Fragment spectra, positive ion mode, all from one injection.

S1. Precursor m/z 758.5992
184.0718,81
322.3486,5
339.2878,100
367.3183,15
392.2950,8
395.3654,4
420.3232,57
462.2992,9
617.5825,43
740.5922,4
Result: Ion formula C43H85NO7P+; adduct and structure open. Likely class: Glycerophospholipids. (p = 0.97). RT 486 s.
Assigned peaks: 462.2992: C23H45NO6P+; 420.3232: C22H47NO4P+; 395.3654: C29H47+; 367.3183: C23H43O3+; 339.2878: C21H39O3+; 322.3486: C22H44N+

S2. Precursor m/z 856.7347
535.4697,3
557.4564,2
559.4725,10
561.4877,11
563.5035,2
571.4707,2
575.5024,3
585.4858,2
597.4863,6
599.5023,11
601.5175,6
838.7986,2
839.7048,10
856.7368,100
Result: Ion formula C54H98NO6+; adduct and structure open. Likely class: Glycerolipids. (p = 1.00). RT 595 s.
Assigned peaks: 856.7368: precursor; 601.5175: C39H69O4+; 599.5023: C39H67O4+; 597.4863: C39H65O4+; 585.4858: C38H65O4+; 575.5024: C37H67O4+; 571.4707: C37H63O4+; 563.5035: C36H67O4+; 561.4877: C36H65O4+; 559.4725: C36H63O4+; 557.4564: C36H61O4+; 535.4697: C34H63O4+

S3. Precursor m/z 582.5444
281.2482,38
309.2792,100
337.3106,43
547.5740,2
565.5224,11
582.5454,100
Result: Ion C36H72NO4+, likely [M+NH4]+ of C36H68O4; structure open. (p = 0.99). RT 541 s.
Assigned peaks: 582.5454: precursor; 565.5224: C36H69O4+; 337.3106: C22H41O2+; 309.2792: C20H37O2+; 281.2482: C18H33O2+

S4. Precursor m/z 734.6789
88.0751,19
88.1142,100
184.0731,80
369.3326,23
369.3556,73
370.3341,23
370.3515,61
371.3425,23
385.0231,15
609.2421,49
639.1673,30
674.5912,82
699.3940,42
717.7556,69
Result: Level 4: C50H88NO2+. RT 631 s.
Assigned peaks: 88.0751: C4H10NO+

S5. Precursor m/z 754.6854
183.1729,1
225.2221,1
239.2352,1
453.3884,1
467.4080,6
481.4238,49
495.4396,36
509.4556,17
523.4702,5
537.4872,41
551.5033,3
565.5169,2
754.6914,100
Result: Best ion formula, uncertain: C46H92NO6+. RT 592 s.
Assigned peaks: 754.6914: precursor; 551.5033: C35H67O4+; 537.4872: C34H65O4+; 523.4702: C33H63O4+; 509.4556: C32H61O4+; 495.4396: C31H59O4+; 481.4238: C30H57O4+; 467.4080: C29H55O4+

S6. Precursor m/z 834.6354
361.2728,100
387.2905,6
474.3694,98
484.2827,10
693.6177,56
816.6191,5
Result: Ion C49H89NO7P+, likely [M+H]+ of C49H88NO7P; structure open. Likely class: Glycerophospholipids. (p = 0.95). RT 494 s.
Assigned peaks: 484.2827: C25H43NO6P+; 474.3694: C26H53NO4P+; 387.2905: C25H39O3+; 361.2728: C23H37O3+

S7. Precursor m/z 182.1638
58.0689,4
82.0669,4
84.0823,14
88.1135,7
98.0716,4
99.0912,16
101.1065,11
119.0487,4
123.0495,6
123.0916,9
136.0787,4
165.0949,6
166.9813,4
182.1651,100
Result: Ion formula C10H20N3+; adduct and structure open. (p = 0.93). RT 1074 s.
Assigned peaks: 182.1651: precursor; 123.0916: C7H11N2+; 101.1065: C5H13N2+; 99.0912: C5H11N2+; 98.0716: C4H8N3+; 88.1135: C5H14N+; 84.0823: C5H10N+

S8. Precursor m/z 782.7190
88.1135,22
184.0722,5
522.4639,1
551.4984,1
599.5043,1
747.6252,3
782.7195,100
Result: Ion formula C48H96NO6+; adduct and structure open. (p = 0.96). RT 568 s.

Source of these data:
Organism: Homo sapiens
Study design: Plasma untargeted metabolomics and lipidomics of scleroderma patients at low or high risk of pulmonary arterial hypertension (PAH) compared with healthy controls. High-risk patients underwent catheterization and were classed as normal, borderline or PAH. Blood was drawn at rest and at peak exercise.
Sample: material: plasma; treatment: peak exercise; method: reversed-phase LC-MS, positive mode, QTOF; clinical group: healthy control
Data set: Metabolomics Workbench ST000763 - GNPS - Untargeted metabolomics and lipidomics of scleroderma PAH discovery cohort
